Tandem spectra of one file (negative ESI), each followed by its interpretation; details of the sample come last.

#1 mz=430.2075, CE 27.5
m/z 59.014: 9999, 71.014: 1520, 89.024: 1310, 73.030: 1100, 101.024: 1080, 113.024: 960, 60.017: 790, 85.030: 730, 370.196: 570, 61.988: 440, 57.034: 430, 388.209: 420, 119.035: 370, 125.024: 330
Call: Ion formula C20H32NO9-; adduct and structure open.
Peak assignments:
57.034 = C3H5O-
59.014 = C2H3O2-
71.014 = C3H3O2-
73.030 = C3H5O2-
85.030 = C4H5O2-
89.024 = C3H5O3-
101.024 = C4H5O3-
113.024 = C5H5O3-

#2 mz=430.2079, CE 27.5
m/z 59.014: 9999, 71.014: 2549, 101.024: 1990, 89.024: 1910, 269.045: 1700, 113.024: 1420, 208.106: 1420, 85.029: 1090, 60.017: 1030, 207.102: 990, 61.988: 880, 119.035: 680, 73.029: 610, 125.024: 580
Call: Ion formula C20H32NO9-; adduct and structure open.
Peak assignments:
59.014 = C2H3O2-
71.014 = C3H3O2-
73.029 = C3H5O2-
85.029 = C4H5O2-
89.024 = C3H5O3-
101.024 = C4H5O3-
113.024 = C5H5O3-
119.035 = C4H7O4-
125.024 = C6H5O3-
207.102 = C12H15O3-

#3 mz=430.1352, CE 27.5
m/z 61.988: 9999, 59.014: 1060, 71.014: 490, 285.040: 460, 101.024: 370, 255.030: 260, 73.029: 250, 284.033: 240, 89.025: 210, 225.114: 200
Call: Level 4: C18H24NO11-.
Peak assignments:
59.014 = C2H3O2-
71.014 = C3H3O2-
285.040 = C15H9O6- loss of C3H15NO5

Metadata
Species named by the depositors: Ardisia japonica
Instrument: Q Exactive
Study: Reference metabolome of Ardisia japonica, several tissues, redundant spectra removed
